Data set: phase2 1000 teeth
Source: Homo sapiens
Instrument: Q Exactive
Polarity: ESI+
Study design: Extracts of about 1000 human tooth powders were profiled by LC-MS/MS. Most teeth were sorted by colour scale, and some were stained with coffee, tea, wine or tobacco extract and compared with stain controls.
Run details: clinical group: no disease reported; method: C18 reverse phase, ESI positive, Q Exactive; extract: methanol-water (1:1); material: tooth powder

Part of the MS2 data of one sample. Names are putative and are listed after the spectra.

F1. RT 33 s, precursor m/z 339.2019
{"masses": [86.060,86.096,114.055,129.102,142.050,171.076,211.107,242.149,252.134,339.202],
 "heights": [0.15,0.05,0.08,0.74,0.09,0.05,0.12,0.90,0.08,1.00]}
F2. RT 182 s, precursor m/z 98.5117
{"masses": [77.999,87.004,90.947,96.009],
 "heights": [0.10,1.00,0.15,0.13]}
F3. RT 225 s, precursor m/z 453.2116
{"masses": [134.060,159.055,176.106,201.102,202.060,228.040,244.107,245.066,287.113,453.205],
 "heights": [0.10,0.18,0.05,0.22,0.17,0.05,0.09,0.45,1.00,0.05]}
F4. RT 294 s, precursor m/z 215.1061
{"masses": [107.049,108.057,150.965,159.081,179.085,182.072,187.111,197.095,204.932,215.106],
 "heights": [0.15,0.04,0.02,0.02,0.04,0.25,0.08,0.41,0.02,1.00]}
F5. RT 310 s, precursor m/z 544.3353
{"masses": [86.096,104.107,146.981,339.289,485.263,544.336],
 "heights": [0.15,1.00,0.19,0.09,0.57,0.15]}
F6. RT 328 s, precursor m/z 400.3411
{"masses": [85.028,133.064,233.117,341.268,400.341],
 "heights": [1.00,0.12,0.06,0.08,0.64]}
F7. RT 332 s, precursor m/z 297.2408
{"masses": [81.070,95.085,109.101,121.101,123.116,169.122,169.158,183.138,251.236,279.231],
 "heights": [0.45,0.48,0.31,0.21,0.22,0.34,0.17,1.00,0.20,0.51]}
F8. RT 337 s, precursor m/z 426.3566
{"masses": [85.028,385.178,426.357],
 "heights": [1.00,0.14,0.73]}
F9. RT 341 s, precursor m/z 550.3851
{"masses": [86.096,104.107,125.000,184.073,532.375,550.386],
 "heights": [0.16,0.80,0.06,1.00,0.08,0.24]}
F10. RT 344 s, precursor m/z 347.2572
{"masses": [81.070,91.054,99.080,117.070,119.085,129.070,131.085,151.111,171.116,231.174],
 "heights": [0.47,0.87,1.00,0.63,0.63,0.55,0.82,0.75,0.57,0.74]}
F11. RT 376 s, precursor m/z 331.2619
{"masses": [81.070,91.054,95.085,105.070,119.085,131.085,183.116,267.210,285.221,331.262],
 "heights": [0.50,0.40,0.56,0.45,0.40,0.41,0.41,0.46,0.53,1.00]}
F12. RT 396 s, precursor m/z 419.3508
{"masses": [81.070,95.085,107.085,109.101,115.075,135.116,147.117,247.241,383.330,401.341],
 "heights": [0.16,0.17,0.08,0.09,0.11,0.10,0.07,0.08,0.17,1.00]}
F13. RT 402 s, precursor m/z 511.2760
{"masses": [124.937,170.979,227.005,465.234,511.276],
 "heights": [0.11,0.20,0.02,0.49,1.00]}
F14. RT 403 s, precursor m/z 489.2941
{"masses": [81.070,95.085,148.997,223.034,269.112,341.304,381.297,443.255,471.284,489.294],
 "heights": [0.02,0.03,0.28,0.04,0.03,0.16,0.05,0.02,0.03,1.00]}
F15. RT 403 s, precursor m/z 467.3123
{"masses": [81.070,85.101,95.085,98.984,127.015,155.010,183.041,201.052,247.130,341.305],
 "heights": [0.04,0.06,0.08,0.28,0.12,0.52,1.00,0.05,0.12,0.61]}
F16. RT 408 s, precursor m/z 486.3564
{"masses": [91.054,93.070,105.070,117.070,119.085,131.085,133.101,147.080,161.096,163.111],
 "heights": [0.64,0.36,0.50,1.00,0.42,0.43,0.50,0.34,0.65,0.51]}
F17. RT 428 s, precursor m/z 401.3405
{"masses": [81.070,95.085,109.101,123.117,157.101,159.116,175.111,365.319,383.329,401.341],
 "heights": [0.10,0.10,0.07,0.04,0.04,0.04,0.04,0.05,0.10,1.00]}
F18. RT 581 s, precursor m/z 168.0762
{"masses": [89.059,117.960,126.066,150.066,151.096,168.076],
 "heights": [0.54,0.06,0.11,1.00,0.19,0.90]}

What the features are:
F1 (339.2019): Likely formula C16H26N4O4 ([M+H]+, ion C16H27N4O4+).
Peak formulas, by exact mass: 339.202 C16H27N4O4+ (precursor); 252.134 C12H18N3O3+ loss of C4H9NO; 242.149 C11H20N3O3+ loss of C5H7NO; 211.107 C10H15N2O3+; 171.076 C7H11N2O3+; 142.050 C6H8NO3+; 129.102 C6H13N2O+; 114.055 C5H8NO2+; 86.096 C5H12N+; 86.060 C4H8NO+
F2 (98.5117): No confident match or formula.
F3 (453.2116): Likely formula C24H28N4O5 ([M+H]+, ion C24H29N4O5+). Confidence 0.97.
Peak formulas, by exact mass: 287.113 C14H15N4O3+; 245.066 C11H9N4O3+; 244.107 C13H14N3O2+; 228.040 C11H6N3O3+; 202.060 C10H8N3O2+; 201.102 C12H13N2O+; 176.106 C11H14NO+; 159.055 C9H7N2O+; 134.060 C8H8NO+
F4 (215.1061): Ion formula C14H15O2+; adduct and structure open.
Peak formulas, by exact mass: 215.106 C14H15O2+ (precursor); 197.095 C14H13O+ loss of H2O; 187.111 C13H15O+ loss of CO; 182.072 C13H10O+•; 179.085 C14H11+ loss of 2 H2O; 159.081 C11H11O+ loss of C3H4O; 107.049 C7H7O+
F5 (544.3353): Lipid LPC 18:1 (C26H52NO7P, [M+Na]+), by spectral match.
Peak formulas, by exact mass: 544.336 C26H52NNaO7P+ (precursor); 485.263 C23H43NaO7P+ loss of C3H9N; 339.289 C21H39O3+; 146.981 C2H5NaO4P+; 104.107 C5H14NO+; 86.096 C5H12N+
F6 (400.3411): Ion formula C23H46NO4+; adduct and structure open. Class: Fatty Acyls.
Peak formulas, by exact mass: 400.341 C23H46NO4+ (precursor); 341.268 C20H37O4+ loss of C3H9N; 133.064 C9H9O+; 85.028 C4H5O2+
F7 (297.2408): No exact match. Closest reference: FA 18:2 ([M+H-H2O]+ 263.2369), shifted by +34.0055 (+H2O2). Ion formula C18H33O3+. The link is tentative.
Peak formulas, by exact mass: 279.231 C18H31O2+ loss of H2O; 183.138 C11H19O2+; 169.122 C10H17O2+; 123.116 C9H15+; 121.101 C9H13+; 109.101 C8H13+; 95.085 C7H11+; 81.070 C6H9+
F8 (426.3566): Ion formula C25H48NO4+; adduct and structure open. Class: Fatty Acyls.
Peak formulas, by exact mass: 426.357 C25H48NO4+ (precursor); 85.028 C4H5O2+
F9 (550.3851): [M+H]+ of LPC 20:1, C28H56NO7P (rule-based lipid annotation).
Peak formulas, by exact mass: 550.386 C28H57NO7P+ (precursor); 532.375 C28H55NO6P+ loss of H2O; 184.073 C5H15NO4P+; 125.000 C2H6O4P+; 104.107 C5H14NO+; 86.096 C5H12N+
F10 (347.2572): Ion formula C22H35O3+; adduct and structure open. Confidence 1.00.
Peak formulas, by exact mass: 231.174 C16H23O+; 171.116 C13H15+; 151.111 C10H15O+; 131.085 C10H11+; 129.070 C10H9+; 119.085 C9H11+; 117.070 C9H9+; 99.080 C6H11O+; 91.054 C7H7+; 81.070 C6H9+
F11 (331.2619): Ion formula C22H35O2+; adduct and structure open. Confidence 1.00.
Peak formulas, by exact mass: 331.262 C22H35O2+ (precursor); 285.221 C20H29O+ loss of C2H6O; 267.210 C20H27+ loss of C2H8O2; 131.085 C10H11+; 119.085 C9H11+; 105.070 C8H9+; 95.085 C7H11+; 91.054 C7H7+; 81.070 C6H9+
F12 (419.3508): Likely formula C27H46O3 ([M+H]+, ion C27H47O3+).
Peak formulas, by exact mass: 401.341 C27H45O2+ loss of H2O; 383.330 C27H43O+ loss of 2 H2O; 247.241 C18H31+; 147.117 C11H15+; 135.116 C10H15+; 115.075 C6H11O2+; 109.101 C8H13+; 107.085 C8H11+; 95.085 C7H11+; 81.070 C6H9+
F13 (511.2760): No confident match or formula.
F14 (489.2941): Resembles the [M+Na]+ spectrum of LPA 18:0 (m/z 461.2639); the precursor differs by +C2H4. So [M+Na]+ of C23H47O7P. Most simply C2H4 more (chain two carbons longer, or two methyls), position undetermined. The formula is firmer than the structure.
Peak formulas, by exact mass: 489.294 C23H47NaO7P+ (precursor); 471.284 C23H45NaO6P+ loss of H2O; 381.297 C21H42NaO4+; 341.304 C21H41O3+; 223.034 C5H13NaO6P+; 148.997 C2H7NaO4P+; 95.085 C7H11+
F15 (467.3123): Likely formula C23H47O7P ([M+H]+, ion C23H48O7P+). Confidence 0.93.
Peak formulas, by exact mass: 341.305 C21H41O3+; 201.052 C5H14O6P+; 183.041 C5H12O5P+; 155.010 C3H8O5P+; 127.015 C2H8O4P+; 98.984 H4O4P+; 95.085 C7H11+; 85.101 C6H13+; 81.070 C6H9+
Chance of each structure for C23H47O7P [M+H]+: CCCCCCCCCCCCCCCCCC(=O)OCC(O)COP(=O)(O)OCC (in silico) 20%; other 80%
F16 (486.3564): Best ion formula, uncertain: C30H48NO4+.
Peak formulas, by exact mass: 163.111 C11H15O+; 161.096 C11H13O+; 147.080 C10H11O+; 133.101 C10H13+; 131.085 C10H11+; 119.085 C9H11+; 117.070 C9H9+; 105.070 C8H9+; 93.070 C7H9+; 91.054 C7H7+
F17 (401.3405): Ion formula C27H45O2+; adduct and structure open.
Peak formulas, by exact mass: 401.341 C27H45O2+ (precursor); 383.329 C27H43O+ loss of H2O; 365.319 C27H41+ loss of 2 H2O; 175.111 C12H15O+; 159.116 C12H15+; 157.101 C12H13+; 123.117 C9H15+; 109.101 C8H13+; 95.085 C7H11+; 81.070 C6H9+
F18 (168.0762): Ion formula C7H10N3O2+; adduct and structure open.
Peak formulas, by exact mass: 168.076 C7H10N3O2+ (precursor); 150.066 C7H8N3O+ loss of H2O; 126.066 C5H8N3O+ loss of C2H2O
